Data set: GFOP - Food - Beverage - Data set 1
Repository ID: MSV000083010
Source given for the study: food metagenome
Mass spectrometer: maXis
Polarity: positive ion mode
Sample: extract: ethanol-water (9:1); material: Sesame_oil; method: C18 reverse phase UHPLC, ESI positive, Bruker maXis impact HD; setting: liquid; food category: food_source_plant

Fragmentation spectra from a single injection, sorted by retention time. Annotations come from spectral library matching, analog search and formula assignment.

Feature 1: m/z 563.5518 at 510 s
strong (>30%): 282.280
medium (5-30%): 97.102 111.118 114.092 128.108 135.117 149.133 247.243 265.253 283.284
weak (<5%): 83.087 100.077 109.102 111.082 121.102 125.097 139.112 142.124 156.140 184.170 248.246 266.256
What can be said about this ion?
The ion is C36H71N2O2+. Class: Fatty Acyls.
Fragment ions: 282.280 = C18H36NO+ | 265.253 = C18H33O+ | 247.243 = C18H31+ | 149.133 = C11H17+ | 142.124 = C8H16NO+ | 135.117 = C10H15+ | 128.108 = C7H14NO+ | 125.097 = C8H13O+ | 121.102 = C9H13+ | 114.092 = C6H12NO+ | 111.118 = C8H15+ | 109.102 = C8H13+ | 97.102 = C7H13+

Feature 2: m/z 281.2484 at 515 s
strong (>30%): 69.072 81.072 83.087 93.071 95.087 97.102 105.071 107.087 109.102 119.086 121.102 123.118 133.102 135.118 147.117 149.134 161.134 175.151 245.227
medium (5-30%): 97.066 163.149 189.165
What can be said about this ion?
The ion is C18H33O2+. Class: Fatty Acyls.
Fragment ions: 245.227 = C18H29+ (loss of 2 H2O) | 163.149 = C12H19+ | 149.134 = C11H17+ | 147.117 = C11H15+ | 135.118 = C10H15+ | 133.102 = C10H13+ | 123.118 = C9H15+ | 121.102 = C9H13+ | 119.086 = C9H11+ | 109.102 = C8H13+ | 107.087 = C8H11+ | 105.071 = C8H9+ | 97.102 = C7H13+ | 97.066 = C6H9O+ | 95.087 = C7H11+ | 93.071 = C7H9+ | 83.087 = C6H11+

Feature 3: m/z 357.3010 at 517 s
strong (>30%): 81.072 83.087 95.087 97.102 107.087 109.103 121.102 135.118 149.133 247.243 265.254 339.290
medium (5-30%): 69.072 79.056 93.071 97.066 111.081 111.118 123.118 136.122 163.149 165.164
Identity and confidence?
MG 18:1, C21H40O4, [M+H]+ (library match). Belongs to monoacylglycerol.
Fragment ions: 339.290 = C21H39O3+ (loss of H2O) | 265.254 = C18H33O+ (loss of C3H8O3) | 247.243 = C18H31+ | 163.149 = C12H19+ | 149.133 = C11H17+ | 135.118 = C10H15+ | 123.118 = C9H15+ | 121.102 = C9H13+ | 111.118 = C8H15+ | 111.081 = C7H11O+ | 109.103 = C8H13+ | 107.087 = C8H11+ | 97.102 = C7H13+ | 97.066 = C6H9O+ | 95.087 = C7H11+ | 93.071 = C7H9+

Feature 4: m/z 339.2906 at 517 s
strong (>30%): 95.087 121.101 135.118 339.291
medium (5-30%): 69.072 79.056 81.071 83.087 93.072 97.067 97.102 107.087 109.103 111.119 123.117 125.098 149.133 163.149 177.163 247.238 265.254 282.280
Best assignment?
The ion is C21H39O3+. Class: Glycerolipids. May be an in-source fragment of 3.
Fragment ions: 339.291 = precursor | 265.254 = C18H33O+ (loss of C3H6O2) | 163.149 = C12H19+ | 149.133 = C11H17+ | 135.118 = C10H15+ | 125.098 = C8H13O+ | 123.117 = C9H15+ | 121.101 = C9H13+ | 107.087 = C8H11+ | 97.102 = C7H13+ | 95.087 = C7H11+ | 83.087 = C6H11+ | 81.071 = C6H9+ | 79.056 = C6H7+

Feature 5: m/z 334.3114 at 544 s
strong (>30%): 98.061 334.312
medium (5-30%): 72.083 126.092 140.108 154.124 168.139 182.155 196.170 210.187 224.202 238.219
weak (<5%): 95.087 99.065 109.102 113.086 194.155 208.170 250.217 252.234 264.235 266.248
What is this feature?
The ion is C22H40NO+. Class: Pyrrolidines.
Fragment ions: 334.312 = precursor | 266.248 = C17H32NO+ (loss of C5H8) | 264.235 = C17H30NO+ (loss of C5H10) | 252.234 = C16H30NO+ (loss of C6H10) | 250.217 = C16H28NO+ (loss of C6H12) | 238.219 = C15H28NO+ (loss of C7H12) | 224.202 = C14H26NO+ | 210.187 = C13H24NO+ | 208.170 = C13H22NO+ | 196.170 = C12H22NO+ | 194.155 = C12H20NO+ | 182.155 = C11H20NO+ | 168.139 = C10H18NO+ | 154.124 = C9H16NO+ | 140.108 = C8H14NO+ | 126.092 = C7H12NO+ | 109.102 = C8H13+ | 98.061 = C5H8NO+ | 95.087 = C7H11+

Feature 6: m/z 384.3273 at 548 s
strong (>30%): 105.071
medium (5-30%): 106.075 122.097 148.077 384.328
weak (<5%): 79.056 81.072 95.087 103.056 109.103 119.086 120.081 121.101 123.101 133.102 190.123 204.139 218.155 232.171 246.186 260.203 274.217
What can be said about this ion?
Ion C26H42NO+, likely [M+H]+ of C26H41NO; structure open. Class: Fatty Acyls.
Fragment ions: 384.328 = precursor | 148.077 = C9H10NO+ | 122.097 = C8H12N+ | 105.071 = C8H9+ | 95.087 = C7H11+

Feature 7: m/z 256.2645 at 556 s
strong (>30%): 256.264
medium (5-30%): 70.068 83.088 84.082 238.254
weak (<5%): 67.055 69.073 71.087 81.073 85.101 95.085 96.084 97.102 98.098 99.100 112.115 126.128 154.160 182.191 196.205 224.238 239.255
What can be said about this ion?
Ion C16H34NO+, likely [M+H]+ of C16H33NO; structure open.
Fragment ions: 256.264 = precursor | 238.254 = C16H32N+ (loss of H2O) | 224.238 = C15H30N+ (loss of CH4O) | 182.191 = C12H24N+ (loss of C4H10O) | 154.160 = C10H20N+ | 126.128 = C8H16N+ | 98.098 = C6H12N+ | 97.102 = C7H13+ | 95.085 = C7H11+ | 85.101 = C6H13+ | 84.082 = C5H10N+ | 67.055 = C5H7+

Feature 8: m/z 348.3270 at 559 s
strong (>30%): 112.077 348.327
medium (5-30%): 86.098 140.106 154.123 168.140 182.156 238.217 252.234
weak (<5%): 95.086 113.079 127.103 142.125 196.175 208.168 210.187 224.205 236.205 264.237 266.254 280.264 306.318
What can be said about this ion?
The ion is C23H42NO+. Class: Piperidines.
Fragment ions: 348.327 = precursor | 306.318 = C21H40N+ (loss of C2H2O) | 280.264 = C18H34NO+ (loss of C5H8) | 252.234 = C16H30NO+ (loss of C7H12) | 238.217 = C15H28NO+ | 210.187 = C13H24NO+ | 182.156 = C11H20NO+ | 168.140 = C10H18NO+ | 154.123 = C9H16NO+ | 112.077 = C6H10NO+ | 95.086 = C7H11+ | 86.098 = C5H12N+

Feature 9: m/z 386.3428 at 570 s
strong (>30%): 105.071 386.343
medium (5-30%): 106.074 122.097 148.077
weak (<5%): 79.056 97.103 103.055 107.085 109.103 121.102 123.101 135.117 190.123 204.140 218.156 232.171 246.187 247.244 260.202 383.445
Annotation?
The ion is C26H44NO+.
Fragment ions: 386.343 = precursor | 148.077 = C9H10NO+ | 122.097 = C8H12N+ | 105.071 = C8H9+

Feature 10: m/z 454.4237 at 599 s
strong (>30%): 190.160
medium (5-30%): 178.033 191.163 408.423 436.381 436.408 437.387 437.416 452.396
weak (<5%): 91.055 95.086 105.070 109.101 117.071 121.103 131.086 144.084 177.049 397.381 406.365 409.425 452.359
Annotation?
No confident match or formula.

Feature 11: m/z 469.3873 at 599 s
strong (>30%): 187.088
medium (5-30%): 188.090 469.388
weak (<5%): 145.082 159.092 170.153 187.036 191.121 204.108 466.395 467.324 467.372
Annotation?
No annotation.

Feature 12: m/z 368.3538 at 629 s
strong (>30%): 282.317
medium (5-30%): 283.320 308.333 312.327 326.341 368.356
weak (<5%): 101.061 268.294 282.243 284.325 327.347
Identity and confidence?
The ion is C23H46NO2+.
Fragment ions: 368.356 = precursor | 312.327 = C20H42NO+ (loss of C3H4O) | 308.333 = C21H42N+ (loss of C2H4O2) | 282.317 = C19H40N+ (loss of C4H6O2) | 101.061 = C5H9O2+

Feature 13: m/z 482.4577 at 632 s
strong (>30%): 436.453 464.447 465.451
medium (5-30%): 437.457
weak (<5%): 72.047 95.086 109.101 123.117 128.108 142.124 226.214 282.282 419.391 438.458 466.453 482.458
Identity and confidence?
Ion C30H60NO3+, likely [M+H]+ of C30H59NO3; structure open. Class: Fatty Acyls.
Fragment ions: 482.458 = precursor | 464.447 = C30H58NO2+ (loss of H2O) | 436.453 = C29H58NO+ (loss of CH2O2)

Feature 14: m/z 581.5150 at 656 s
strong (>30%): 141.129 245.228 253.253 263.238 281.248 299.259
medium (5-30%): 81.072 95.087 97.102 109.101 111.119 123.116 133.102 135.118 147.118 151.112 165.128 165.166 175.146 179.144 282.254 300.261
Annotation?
Formula C36H68O5 ([M+H]+), rings plus double bonds: 3. No structure assigned.
Fragment ions: 299.259 = C18H35O3+ | 281.248 = C18H33O2+ | 263.238 = C18H31O+ | 253.253 = C17H33O+ | 245.228 = C18H29+ | 179.144 = C12H19O+ | 165.166 = C12H21+ | 165.128 = C11H17O+ | 151.112 = C10H15O+ | 147.118 = C11H15+ | 141.129 = C9H17O+ | 135.118 = C10H15+ | 133.102 = C10H13+ | 109.101 = C8H13+ | 97.102 = C7H13+ | 95.087 = C7H11+

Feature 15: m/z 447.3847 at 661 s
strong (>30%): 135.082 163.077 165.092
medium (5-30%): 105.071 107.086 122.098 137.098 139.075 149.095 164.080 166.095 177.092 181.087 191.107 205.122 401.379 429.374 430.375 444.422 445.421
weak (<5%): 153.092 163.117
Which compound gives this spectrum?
The ion is C29H51O3+. Class: Prenol lipids.
Fragment ions: 429.374 = C29H49O2+ (loss of H2O) | 401.379 = C28H49O+ (loss of CH2O2) | 191.107 = C12H15O2+ | 181.087 = C10H13O3+ | 177.092 = C11H13O2+ | 165.092 = C10H13O2+ | 163.077 = C10H11O2+ | 153.092 = C9H13O2+ | 139.075 = C8H11O2+ | 137.098 = C9H13O+ | 135.082 = C9H11O+ | 107.086 = C8H11+ | 105.071 = C8H9+

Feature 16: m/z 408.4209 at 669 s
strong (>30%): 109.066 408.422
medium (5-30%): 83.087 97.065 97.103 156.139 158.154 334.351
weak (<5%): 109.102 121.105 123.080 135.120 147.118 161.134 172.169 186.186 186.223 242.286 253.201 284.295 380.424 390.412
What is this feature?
Ion C27H54NO+, likely [M+H]+ of C27H53NO; structure open.
Fragment ions: 408.422 = precursor | 390.412 = C27H52N+ (loss of H2O) | 334.351 = C23H44N+ (loss of C4H10O) | 284.295 = C18H38NO+ | 242.286 = C16H36N+ | 186.223 = C12H28N+ | 186.186 = C11H24NO+ | 161.134 = C12H17+ | 156.139 = C9H18NO+ | 147.118 = C11H15+ | 109.102 = C8H13+ | 109.066 = C7H9O+ | 97.065 = C6H9O+ | 83.087 = C6H11+

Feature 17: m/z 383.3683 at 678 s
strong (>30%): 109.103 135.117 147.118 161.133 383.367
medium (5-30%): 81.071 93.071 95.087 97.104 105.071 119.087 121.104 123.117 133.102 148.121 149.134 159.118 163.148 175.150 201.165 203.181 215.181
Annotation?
The ion is C28H47+. Class: Steroids and steroid derivatives.
Candidates, with the chance of each: Campesterol, CC(C)C(C)CCC(C)C1CCC2C3CC=C4CC(O)CCC4(C)C3CCC12C as [M+H-H2O]+: 0.26 | 6alpha-hydroxycampestanol, CC(C)C(C)CCC(C)C1CCC2C3CC(O)C4CC(O)CCC4(C)C3CCC12C as [M+H-2H2O]+: 0.04 | none of these: 0.70
Fragment ions: 383.367 = precursor | 215.181 = C16H23+ | 203.181 = C15H23+ | 201.165 = C15H21+ | 175.150 = C13H19+ | 161.133 = C12H17+ | 159.118 = C12H15+ | 149.134 = C11H17+ | 147.118 = C11H15+ | 133.102 = C10H13+ | 123.117 = C9H15+ | 119.087 = C9H11+ | 109.103 = C8H13+ | 105.071 = C8H9+ | 95.087 = C7H11+ | 93.071 = C7H9+ | 81.071 = C6H9+

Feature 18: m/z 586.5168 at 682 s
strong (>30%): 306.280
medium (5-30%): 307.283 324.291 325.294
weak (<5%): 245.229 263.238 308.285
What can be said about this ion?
Ion C38H68NO3+, likely [M+H]+ of C38H67NO3; structure open. Class: Fatty Acyls.
Candidates for C38H67NO3 [M+H]+, with the chance of each: CCCCCC=CCC=CCCCCCCCC(=O)NCCOC(=O)CCCCCCCC=CCC=CCCCCC (in silico): 0.18 | CCCCCC=CCC=CCCCCCCCC(=O)N(CCO)C(=O)CCCCCCCC=CCC=CCCCCC: 0.04 | none of these: 0.78
Fragment ions: 324.291 = C20H38NO2+ | 306.280 = C20H36NO+
